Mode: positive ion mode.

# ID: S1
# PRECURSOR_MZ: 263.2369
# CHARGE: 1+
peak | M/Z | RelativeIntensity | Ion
1 | 57.070 | 32 | C4H9+
2 | 67.054 | 36 | C5H7+
3 | 81.070 | 57 | C6H9+
4 | 93.070 | 20 | C7H9+
5 | 95.086 | 61 | C7H11+
6 | 107.086 | 25 | C8H11+
7 | 109.102 | 34 | C8H13+
8 | 119.086 | 29 | C9H11+
9 | 121.101 | 21 | C9H13+
10 | 123.117 | 25 | C9H15+
11 | 147.117 | 25 | C11H15+
12 | 149.133 | 24 | C11H17+
13 | 245.227 | 63 | C18H29+ (H2O lost)
14 | 263.237 | 100 | C18H31O+ precursor
//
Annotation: Ion formula C18H31O+; adduct and structure open. Class: Fatty Acyls. Confidence 1.00. Retention time: 431 s.

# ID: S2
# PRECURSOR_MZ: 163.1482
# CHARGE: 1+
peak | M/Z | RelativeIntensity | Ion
1 | 67.055 | 8 | C5H7+ (C7H12 lost)
2 | 69.070 | 11 | C5H9+ (C7H10 lost)
3 | 79.055 | 13 | C6H7+ (C6H12 lost)
4 | 81.070 | 48 | C6H9+ (C6H10 lost)
5 | 83.086 | 10 | C6H11+ (C6H8 lost)
6 | 93.070 | 31 | C7H9+ (C5H10 lost)
7 | 95.086 | 36 | C7H11+ (C5H8 lost)
8 | 100.025 | 9 | 
9 | 105.034 | 13 | 
10 | 107.086 | 67 | C8H11+ (C4H8 lost)
11 | 113.964 | 9 | 
12 | 121.101 | 42 | C9H13+ (C3H6 lost)
13 | 135.117 | 16 | C10H15+ (C2H4 lost)
14 | 163.148 | 100 | C12H19+ precursor
//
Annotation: Ion formula C12H19+; adduct and structure open. Confidence 0.99. Retention time: 405 s.

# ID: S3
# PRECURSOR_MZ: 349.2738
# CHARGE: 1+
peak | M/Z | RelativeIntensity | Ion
1 | 123.081 | 11 | C8H11O+
2 | 179.143 | 100 | C12H19O+
3 | 193.051 | 6 | 
4 | 278.998 | 6 | 
5 | 349.274 | 89 | C22H37O3+ precursor
//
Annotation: Ion formula C22H37O3+; adduct and structure open. Confidence 0.94. Retention time: 420 s.
Possible structures for C22H36O3 [M+H]+ (probability): 12,15-Epoxy-13,14-dimethyleicosa-10,12,14-trienoic acid, CCCCCc1oc(C=CCCCCCCCCC(=O)O)c(C)c1C: 24%; CCCC=Cc1oc(CCCCCCCCCCC(=O)O)c(C)c1C: 5%; C=CC(C)(CCC=C(C)C)CC(=O)OOC(C)(C=C)CCC=C(C)C: 5%; not listed: 66%

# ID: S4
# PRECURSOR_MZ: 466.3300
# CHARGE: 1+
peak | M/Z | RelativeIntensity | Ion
1 | 84.081 | 7 | C5H10N+
2 | 108.123 | 4 | 
3 | 155.011 | 6 | C3H8O5P+
4 | 294.316 | 100 | C20H40N+
5 | 295.319 | 6 | 
6 | 312.327 | 37 | C20H42NO+
7 | 313.330 | 5 | 
8 | 392.289 | 5 | 
9 | 448.319 | 15 | C23H47NO5P+ (H2O lost)
10 | 466.331 | 19 | C23H49NO6P+ precursor
//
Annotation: Ion C23H49NO6P+, likely [M+H]+ of C23H48NO6P; structure open. Class: Glycerophospholipids. Confidence 0.97. Retention time: 418 s.

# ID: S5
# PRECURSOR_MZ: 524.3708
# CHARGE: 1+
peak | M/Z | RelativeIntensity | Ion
1 | 60.081 | 4 | C3H10N+
2 | 86.096 | 17 | C5H12N+
3 | 104.107 | 81 | C5H14NO+
4 | 125.000 | 4 | 
5 | 184.074 | 100 | C5H15NO4P+
6 | 299.999 | 2 | 
7 | 506.364 | 4 | 
8 | 524.375 | 8 | C26H55NO7P+ precursor
//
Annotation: LPC 18:0, C26H54NO7P, [M+H]+; lysophosphatidylcholine by its class-specific fragments. Retention time: 413 s.

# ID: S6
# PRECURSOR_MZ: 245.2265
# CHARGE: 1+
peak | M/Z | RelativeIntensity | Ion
1 | 81.070 | 14 | C6H9+
2 | 93.070 | 13 | C7H9+
3 | 95.086 | 13 | C7H11+
4 | 105.070 | 17 | C8H9+
5 | 107.086 | 19 | C8H11+
6 | 119.086 | 19 | C9H11+
7 | 121.101 | 19 | C9H13+
8 | 133.102 | 32 | C10H13+
9 | 135.117 | 14 | C10H15+
10 | 147.117 | 20 | C11H15+ (C7H14 lost)
11 | 161.133 | 25 | C12H17+ (C6H12 lost)
12 | 163.148 | 12 | C12H19+ (C6H10 lost)
13 | 175.148 | 23 | C13H19+ (C5H10 lost)
14 | 245.227 | 100 | C18H29+ precursor
//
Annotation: Ion formula C18H29+; adduct and structure open. Confidence 1.00. Retention time: 391 s.

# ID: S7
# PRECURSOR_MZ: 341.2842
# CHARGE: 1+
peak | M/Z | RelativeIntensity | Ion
1 | 81.070 | 13 | C6H9+
2 | 95.086 | 13 | C7H11+
3 | 107.086 | 10 | C8H11+
4 | 109.101 | 12 | C8H13+
5 | 135.117 | 12 | C10H15+
6 | 145.102 | 12 | C11H13+
7 | 149.133 | 11 | C11H17+
8 | 159.117 | 14 | C12H15+
9 | 173.133 | 10 | C13H17+
10 | 187.149 | 12 | C14H19+
11 | 213.164 | 15 | C16H21+
12 | 227.179 | 11 | C17H23+
13 | 323.274 | 82 | C24H35+ (H2O lost)
14 | 341.285 | 100 | C24H37O+ precursor
//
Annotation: Ion formula C24H37O+; adduct and structure open. Class: Steroids and steroid derivatives. Confidence 1.00. Retention time: 397 s.
Possible structures (probability): CC(CCC=O)C1CCC2C3CCC4CC(O)CCC4(C)C3=CCC12C as [M+H-H2O]+: 4%; CC(=O)CCCC1CCC2C3CC=C4CC(O)CCC4(C)C3CCC12C as [M+H-H2O]+: 3%; Lithocholic acid, CC(CCC(=O)O)C1CCC2C3CCC4CC(O)CCC4(C)C3CCC12C as [M+H-2H2O]+: 3%; not listed: 90%

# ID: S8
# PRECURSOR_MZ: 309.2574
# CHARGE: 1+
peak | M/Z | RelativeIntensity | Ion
1 | 81.070 | 6 | C6H9+
2 | 95.086 | 3 | C7H11+
3 | 109.101 | 3 | C8H13+
4 | 145.102 | 46 | C11H13+
5 | 147.117 | 5 | C11H15+
6 | 149.133 | 18 | C11H17+
7 | 161.133 | 10 | C12H17+
8 | 167.090 | 8 | 
9 | 199.149 | 5 | C15H19+
10 | 201.164 | 12 | C15H21+
11 | 213.164 | 11 | C16H21+ (C7H12 lost)
12 | 215.179 | 5 | C16H23+ (C7H10 lost)
13 | 227.180 | 3 | C17H23+ (C6H10 lost)
14 | 309.258 | 100 | C23H33+ precursor
//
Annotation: Ion formula C23H33+; adduct and structure open. May be an in-source fragment. Confidence 0.92. Retention time: 384 s.

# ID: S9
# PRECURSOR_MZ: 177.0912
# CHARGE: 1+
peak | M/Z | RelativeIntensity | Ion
1 | 88.022 | 3 | 
2 | 91.055 | 2 | C7H7+ (C4H6O2 lost)
3 | 91.914 | 2 | 
4 | 92.962 | 2 | 
5 | 93.070 | 2 | C7H9+ (C4H4O2 lost)
6 | 95.086 | 2 | C7H11+ (C4H2O2 lost)
7 | 119.050 | 3 | C8H7O+ (C3H6O lost)
8 | 121.065 | 10 | C8H9O+ (C3H4O lost)
9 | 121.101 | 6 | C9H13+ (C2O2 lost)
10 | 131.086 | 3 | C10H11+ (CH2O2 lost)
11 | 135.044 | 2 | C8H7O2+ (C3H6 lost)
12 | 149.097 | 20 | C10H13O+ (CO lost)
13 | 159.081 | 3 | C11H11O+ (H2O lost)
14 | 177.091 | 100 | C11H13O2+ precursor
//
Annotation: Ion formula C11H13O2+; adduct and structure open. Confidence 1.00. Retention time: 391 s.

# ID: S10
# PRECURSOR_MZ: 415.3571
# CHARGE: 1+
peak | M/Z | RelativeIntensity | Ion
1 | 81.070 | 15 | C6H9+
2 | 95.086 | 27 | C7H11+
3 | 97.065 | 14 | C6H9O+
4 | 109.101 | 29 | C8H13+
5 | 111.080 | 31 | C7H11O+
6 | 119.086 | 31 | C9H11+
7 | 137.096 | 21 | C9H13O+
8 | 147.117 | 22 | C11H15+
9 | 171.117 | 29 | C13H15+
10 | 289.252 | 14 | 
11 | 379.337 | 35 | C28H43+ (2 H2O lost)
12 | 397.347 | 100 | C28H45O+ (H2O lost)
13 | 398.350 | 18 | 
14 | 415.359 | 15 | C28H47O2+ precursor
//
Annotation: Ion C28H47O2+, likely [M+H]+ of C28H46O2; structure open. Class: Steroids and steroid derivatives. Confidence 0.88. Retention time: 443 s.

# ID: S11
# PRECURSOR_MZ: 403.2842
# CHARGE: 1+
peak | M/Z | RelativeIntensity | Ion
1 | 100.960 | 5 | 
2 | 125.104 | 4 | 
3 | 151.076 | 100 | C9H11O2+
4 | 177.091 | 7 | C11H13O2+
5 | 191.107 | 44 | C12H15O2+
6 | 205.123 | 30 | C13H17O2+
7 | 283.264 | 21 | C18H35O2+
8 | 403.285 | 5 | C25H39O4+ precursor
//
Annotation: Ion formula C25H39O4+; adduct and structure open. Confidence 1.00. Retention time: 428 s.

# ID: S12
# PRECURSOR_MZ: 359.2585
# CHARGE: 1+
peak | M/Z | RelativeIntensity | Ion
1 | 81.070 | 11 | C6H9+
2 | 95.086 | 9 | C7H11+
3 | 109.102 | 6 | C8H13+
4 | 135.081 | 8 | C9H11O+
5 | 151.076 | 66 | C9H11O2+
6 | 161.097 | 7 | C11H13O+
7 | 175.112 | 29 | C12H15O+
8 | 177.092 | 33 | C11H13O2+
9 | 187.112 | 8 | C13H15O+
10 | 189.127 | 13 | C13H17O+
11 | 191.107 | 100 | C12H15O2+
12 | 192.112 | 8 | 
13 | 205.123 | 28 | C13H17O2+
14 | 359.258 | 21 | C23H35O3+ precursor
//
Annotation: Ion formula C23H35O3+; adduct and structure open. Confidence 1.00. Retention time: 409 s.

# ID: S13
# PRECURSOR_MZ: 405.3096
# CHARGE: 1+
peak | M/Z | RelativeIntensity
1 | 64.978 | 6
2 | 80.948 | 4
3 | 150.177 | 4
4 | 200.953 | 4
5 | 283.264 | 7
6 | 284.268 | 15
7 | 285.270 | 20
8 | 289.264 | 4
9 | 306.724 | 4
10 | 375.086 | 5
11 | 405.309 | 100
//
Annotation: No annotation. Retention time: 400 s.

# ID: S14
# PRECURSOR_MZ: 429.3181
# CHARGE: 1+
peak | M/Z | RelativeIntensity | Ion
1 | 69.070 | 1 | 
2 | 81.070 | 1 | 
3 | 95.086 | 1 | 
4 | 109.102 | 1 | 
5 | 115.037 | 44 | C3H8NaO3+
6 | 120.081 | 2 | 
7 | 149.096 | 15 | C10H13O+
8 | 151.076 | 2 | C9H11O2+
9 | 177.091 | 1 | 
10 | 289.217 | 1 | 
11 | 309.279 | 17 | C20H37O2+
12 | 310.283 | 5 | 
13 | 411.328 | 1 | 
14 | 429.320 | 100 | C22H46NaO6+ precursor
//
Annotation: Ion C22H46NaO6+, likely [M+Na]+ of C22H46O6; structure open. Confidence 0.90. Retention time: 410 s.

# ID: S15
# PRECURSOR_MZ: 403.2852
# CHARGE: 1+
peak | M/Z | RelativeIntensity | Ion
1 | 58.031 | 6 | 
2 | 103.136 | 7 | 
3 | 151.076 | 100 | C9H11O2+
4 | 151.952 | 7 | 
5 | 177.091 | 8 | C11H13O2+
6 | 191.107 | 43 | C12H15O2+
7 | 199.007 | 6 | 
8 | 205.122 | 29 | C13H17O2+
9 | 225.762 | 7 | 
//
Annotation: Ion formula C25H39O4+; adduct and structure open. Confidence 1.00. Retention time: 389 s.

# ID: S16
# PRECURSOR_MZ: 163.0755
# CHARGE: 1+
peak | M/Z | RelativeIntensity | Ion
1 | 81.070 | 11 | C6H9+ (C4H2O2 lost)
2 | 93.070 | 7 | C7H9+ (C3H2O2 lost)
3 | 95.086 | 3 | 
4 | 100.025 | 12 | 
5 | 105.034 | 100 | C7H5O+ (C3H6O lost)
6 | 106.037 | 3 | 
7 | 107.086 | 13 | C8H11+ (C2O2 lost)
8 | 113.964 | 8 | 
9 | 121.101 | 3 | 
10 | 121.957 | 4 | 
11 | 131.974 | 2 | 
12 | 135.117 | 3 | 
13 | 163.076 | 29 | C10H11O2+ precursor
//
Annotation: Ion formula C10H11O2+; adduct and structure open. Confidence 0.98. Retention time: 395 s.
Possible structures (probability): Benzoylacetone, CC(=O)CC(=O)c1ccccc1 as [M+H]+: 30%; Allyl benzoate, C=CCOC(=O)c1ccccc1 as [M+H]+: 7%; 3-hydroxypropyl benzoate, O=C(OCCCO)c1ccccc1 as [M+H-H2O]+: 5%; 2-hydroxypropyl benzoate, CC(O)COC(=O)c1ccccc1 as [M+H-H2O]+: 4%; not listed: 54%

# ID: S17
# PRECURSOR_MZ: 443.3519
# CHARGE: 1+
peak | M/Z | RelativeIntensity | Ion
1 | 81.070 | 14 | C6H9+
2 | 90.977 | 11 | 
3 | 95.086 | 13 | C7H11+
4 | 116.972 | 12 | 
5 | 123.117 | 12 | C9H15+
6 | 135.117 | 14 | C10H15+
7 | 149.096 | 29 | C10H13O+
8 | 163.075 | 11 | C10H11O2+
9 | 165.091 | 35 | C10H13O2+
10 | 205.123 | 11 | C13H17O2+
11 | 311.296 | 13 | 
12 | 317.248 | 100 | C21H33O2+
13 | 425.339 | 11 | 
14 | 443.347 | 14 | 
//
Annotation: Ion formula C29H47O3+; adduct and structure open. Confidence 1.00. Retention time: 475 s.

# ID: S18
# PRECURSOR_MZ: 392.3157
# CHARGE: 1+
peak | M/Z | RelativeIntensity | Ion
1 | 57.070 | 2 | 
2 | 71.086 | 3 | 
3 | 107.049 | 100 | C7H7O+
4 | 108.053 | 3 | 
5 | 133.065 | 22 | C9H9O+
6 | 150.092 | 3 | 
7 | 151.076 | 3 | 
8 | 168.102 | 62 | C9H14NO2+
9 | 169.106 | 2 | 
10 | 374.306 | 3 | 
11 | 392.316 | 16 | C24H42NO3+ precursor
//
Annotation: Ion C24H42NO3+, likely [M+H]+ of C24H41NO3; structure open. Class: Benzene and substituted derivatives. Confidence 0.99. Retention time: 418 s.
Possible structures for C24H41NO3 [M+H]+ (probability): CCCCCCCCCCCCCCC(=O)NC(CO)Cc1ccc(O)cc1 (in silico): 16%; not listed: 84%

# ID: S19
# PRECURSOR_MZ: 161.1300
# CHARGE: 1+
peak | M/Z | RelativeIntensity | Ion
1 | 67.055 | 4 | C5H7+ (C7H10 lost)
2 | 69.070 | 2 | 
3 | 79.055 | 2 | C6H7+ (C6H10 lost)
4 | 81.070 | 13 | C6H9+ (C6H8 lost)
5 | 91.054 | 20 | C7H7+ (C5H10 lost)
6 | 93.070 | 16 | C7H9+ (C5H8 lost)
7 | 95.086 | 4 | C7H11+ (C5H6 lost)
8 | 105.070 | 47 | C8H9+ (C4H8 lost)
9 | 119.086 | 43 | C9H11+ (C3H6 lost)
10 | 119.958 | 4 | 
11 | 132.093 | 2 | 
12 | 133.101 | 34 | C10H13+ (C2H4 lost)
13 | 161.133 | 100 | C12H17+ precursor
//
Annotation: Ion formula C12H17+; adduct and structure open. Confidence 0.92. Retention time: 363 s.

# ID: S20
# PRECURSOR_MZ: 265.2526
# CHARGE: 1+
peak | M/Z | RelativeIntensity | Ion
1 | 55.055 | 21 | C4H7+
2 | 57.070 | 22 | C4H9+
3 | 67.055 | 24 | C5H7+
4 | 69.070 | 58 | C5H9+
5 | 81.070 | 49 | C6H9+
6 | 83.086 | 50 | C6H11+
7 | 95.086 | 52 | C7H11+
8 | 97.101 | 45 | C7H13+
9 | 109.101 | 32 | C8H13+
10 | 121.101 | 32 | C9H13+
11 | 135.117 | 36 | C10H15+
12 | 149.133 | 24 | C11H17+
13 | 247.242 | 43 | C18H31+ (H2O lost)
14 | 265.253 | 100 | C18H33O+ precursor
//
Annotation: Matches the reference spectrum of FA 18:1: C18H34O2, ion [M+H-H2O]+. Retention time: 419 s.

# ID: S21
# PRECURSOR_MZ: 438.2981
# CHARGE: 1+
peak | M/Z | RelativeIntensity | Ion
1 | 69.071 | 2 | 
2 | 84.081 | 12 | C5H10N+
3 | 95.086 | 2 | C7H11+
4 | 155.012 | 6 | C3H8O5P+
5 | 266.285 | 100 | C18H36N+
6 | 267.288 | 12 | 
7 | 284.295 | 46 | C18H38NO+
8 | 285.301 | 4 | 
9 | 364.262 | 5 | C18H39NO4P+ (C3H6O2 lost)
10 | 420.287 | 17 | C21H43NO5P+ (H2O lost)
11 | 421.293 | 4 | 
12 | 438.298 | 18 | C21H45NO6P+ precursor
//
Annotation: LPE O-16:1, C21H44NO6P, [M+H]+ (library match). Retention time: 381 s.

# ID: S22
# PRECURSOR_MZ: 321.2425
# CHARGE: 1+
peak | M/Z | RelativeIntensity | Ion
1 | 95.086 | 7 | C7H11+
2 | 110.895 | 7 | 
3 | 112.860 | 5 | 
4 | 123.081 | 24 | C8H11O+
5 | 179.143 | 39 | C12H19O+
6 | 195.868 | 5 | 
7 | 265.181 | 13 | C16H25O3+ (C4H8 lost)
8 | 280.034 | 7 | 
9 | 303.232 | 6 | C20H31O2+ (H2O lost)
10 | 321.242 | 100 | C20H33O3+ precursor
//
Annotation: Ion formula C20H33O3+; adduct and structure open. Confidence 1.00. Retention time: 385 s.

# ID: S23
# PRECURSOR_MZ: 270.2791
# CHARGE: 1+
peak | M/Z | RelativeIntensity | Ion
1 | 57.070 | 17 | C4H9+
2 | 71.086 | 25 | C5H11+
3 | 135.003 | 4 | 
4 | 158.154 | 34 | C9H20NO+
5 | 180.845 | 3 | 
6 | 270.280 | 100 | C17H36NO+ precursor
//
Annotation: Ion C17H36NO+, likely [M+H]+ of C17H35NO; structure open. Confidence 0.97. Retention time: 472 s.
Possible structures for C17H35NO [M+H]+ (probability): N,N-bis(2-ethylhexyl)formamide, CCCCC(CC)CN(C=O)CC(CC)CCCC: 28%; N,N-dioctylformamide, CCCCCCCCN(C=O)CCCCCCCC: 6%; N-octylnonanamide, CCCCCCCCNC(=O)CCCCCCCC: 4%; not listed: 62%

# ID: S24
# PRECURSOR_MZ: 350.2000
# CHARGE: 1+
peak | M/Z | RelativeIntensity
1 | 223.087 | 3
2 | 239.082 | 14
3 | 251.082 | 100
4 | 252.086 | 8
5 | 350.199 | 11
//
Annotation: Not annotated. Retention time: 468 s.

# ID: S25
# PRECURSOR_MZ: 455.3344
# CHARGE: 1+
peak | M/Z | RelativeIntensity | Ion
1 | 115.037 | 45 | C3H8NaO3+
2 | 363.287 | 2 | C21H40NaO3+ (C3H8O3 lost)
3 | 455.335 | 100 | C24H48NaO6+ precursor
//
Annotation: Ion C24H48NaO6+, likely [M+Na]+ of C24H48O6; structure open. Class: Fatty Acyls. Confidence 1.00. Retention time: 419 s.

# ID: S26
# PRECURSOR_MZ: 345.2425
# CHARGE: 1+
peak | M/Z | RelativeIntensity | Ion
1 | 81.070 | 12 | C6H9+
2 | 95.086 | 4 | C7H11+
3 | 109.101 | 4 | C8H13+
4 | 121.065 | 4 | C8H9O+
5 | 137.060 | 100 | C8H9O2+
6 | 138.063 | 4 | 
7 | 151.076 | 4 | 
8 | 161.096 | 5 | C11H13O+
9 | 163.076 | 28 | C10H11O2+
10 | 177.091 | 80 | C11H13O2+
11 | 191.107 | 34 | C12H15O2+
12 | 203.108 | 5 | 
13 | 299.238 | 3 | 
14 | 345.243 | 19 | C22H33O3+ precursor
//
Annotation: Ion formula C22H33O3+; adduct and structure open. Confidence 1.00. Retention time: 390 s.

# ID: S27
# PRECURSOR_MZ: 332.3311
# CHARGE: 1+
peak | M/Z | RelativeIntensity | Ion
1 | 58.066 | 21 | C3H8N+
2 | 89.060 | 1 | 
3 | 91.054 | 51 | C7H7+
4 | 131.845 | 1 | 
5 | 161.047 | 1 | 
6 | 181.060 | 1 | 
7 | 240.269 | 31 | C16H34N+ (C7H8 lost)
8 | 332.331 | 100 | C23H42N+ precursor
//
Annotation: Ion formula C23H42N+; adduct and structure open. Class: Benzene and substituted derivatives. Confidence 1.00. Retention time: 416 s.

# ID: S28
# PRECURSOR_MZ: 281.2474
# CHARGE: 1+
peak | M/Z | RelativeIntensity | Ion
1 | 57.070 | 90 | C4H9+
2 | 67.055 | 64 | C5H7+
3 | 69.070 | 49 | C5H9+
4 | 71.086 | 83 | C5H11+
5 | 79.055 | 22 | C6H7+
6 | 81.070 | 100 | C6H9+
7 | 83.086 | 36 | C6H11+
8 | 95.086 | 53 | C7H11+
9 | 97.101 | 30 | C7H13+
10 | 107.086 | 45 | C8H11+
11 | 109.102 | 37 | C8H13+
12 | 123.117 | 42 | C9H15+
13 | 133.102 | 24 | C10H13+
14 | 141.128 | 48 | C9H17O+
//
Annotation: Ion formula C18H33O2+; adduct and structure open. Class: Fatty Acyls. Confidence 1.00. Retention time: 431 s.

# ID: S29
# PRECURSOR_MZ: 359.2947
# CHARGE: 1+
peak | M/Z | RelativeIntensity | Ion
1 | 81.070 | 54 | C6H9+
2 | 93.070 | 28 | C7H9+
3 | 95.086 | 74 | C7H11+
4 | 107.086 | 44 | C8H11+
5 | 109.101 | 47 | C8H13+
6 | 121.101 | 51 | C9H13+
7 | 123.117 | 18 | C9H15+
8 | 135.117 | 95 | C10H15+
9 | 149.133 | 72 | C11H17+
10 | 163.148 | 32 | C12H19+
11 | 177.164 | 17 | C13H21+
12 | 189.164 | 16 | C14H21+
13 | 195.138 | 30 | C12H19O2+
14 | 359.295 | 100 | C24H39O2+ precursor
//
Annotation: C24H40O3, seen as [M+H-H2O]+. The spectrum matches Lithocholic acid, C1CC2C(CCC3(C)C(C(C)CCC(=O)O)CCC23)C2(C)CCC(O)CC12 (MSI level 2). (Steroids and steroid derivatives). Retention time: 397 s.

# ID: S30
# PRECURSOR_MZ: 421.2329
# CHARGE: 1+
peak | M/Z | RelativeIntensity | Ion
1 | 76.079 | 3 | 
2 | 80.948 | 4 | 
3 | 84.033 | 2 | 
4 | 88.935 | 2 | 
5 | 90.977 | 6 | 
6 | 141.089 | 4 | C6H14NaO2+
7 | 146.982 | 51 | C2H5NaO4P+
8 | 147.116 | 3 | C11H15+
9 | 203.046 | 5 | 
10 | 221.056 | 18 | C6H15NaO5P+
11 | 321.144 | 40 | C12H27NaO6P+
12 | 341.271 | 3 | 
13 | 421.233 | 100 | C18H39NaO7P+ precursor
//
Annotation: Ion C18H39NaO7P+, likely [M+Na]+ of C18H39O7P; structure open. Class: Organic phosphoric acids and derivatives. Confidence 0.99. Retention time: 392 s.
Possible structures for C18H39O7P [M+Na]+ (probability): Tri(butoxyethyl)phosphate, CCCCOCCOP(=O)(OCCOCCCC)OCCOCCCC: 17%; not listed: 83%

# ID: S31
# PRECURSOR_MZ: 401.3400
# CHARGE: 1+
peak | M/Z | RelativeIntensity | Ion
1 | 81.070 | 8 | C6H9+
2 | 95.086 | 21 | C7H11+
3 | 97.065 | 7 | C6H9O+
4 | 109.102 | 6 | C8H13+
5 | 119.086 | 9 | C9H11+
6 | 121.102 | 10 | C9H13+
7 | 133.101 | 22 | C10H13+
8 | 147.118 | 6 | C11H15+
9 | 157.101 | 23 | C12H13+
10 | 283.263 | 51 | C18H35O2+
11 | 365.322 | 10 | C27H41+ (2 H2O lost)
12 | 383.332 | 100 | C27H43O+ (H2O lost)
13 | 384.335 | 9 | 
14 | 401.341 | 8 | C27H45O2+ precursor
//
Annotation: Tentative composition C27H45O2+. Confidence 0.84. Retention time: 414 s.

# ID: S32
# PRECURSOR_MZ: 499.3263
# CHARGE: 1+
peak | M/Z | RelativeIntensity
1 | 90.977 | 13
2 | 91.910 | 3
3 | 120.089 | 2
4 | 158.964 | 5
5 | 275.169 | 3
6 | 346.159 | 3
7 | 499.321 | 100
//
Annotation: No annotation. Retention time: 416 s.

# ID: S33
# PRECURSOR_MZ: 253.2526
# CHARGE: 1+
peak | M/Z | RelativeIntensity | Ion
1 | 55.055 | 10 | C4H7+
2 | 57.070 | 100 | C4H9+
3 | 67.055 | 31 | C5H7+
4 | 69.070 | 18 | C5H9+
5 | 71.086 | 96 | C5H11+
6 | 81.070 | 64 | C6H9+
7 | 83.086 | 16 | C6H11+
8 | 95.086 | 35 | C7H11+
9 | 97.102 | 22 | C7H13+
10 | 109.101 | 24 | C8H13+
11 | 111.117 | 10 | C8H15+
12 | 123.117 | 38 | C9H15+
13 | 141.128 | 70 | C9H17O+
14 | 253.252 | 28 | C17H33O+ precursor
//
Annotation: Ion formula C17H33O+; adduct and structure open. Class: Fatty Acyls. Confidence 1.00. Retention time: 431 s.

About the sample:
Species: Rattus norvegicus
Acquired on: Q Exactive
Preparation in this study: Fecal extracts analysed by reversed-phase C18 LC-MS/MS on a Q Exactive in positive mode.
Material: feces
Setting: chronic disruption of rhythms
Treatment: prebiotic diet
Data set: ONR Primary - Rat - fecal
Keywords: ONR, Stool, metabolomics, sleep, GNPS
MassIVE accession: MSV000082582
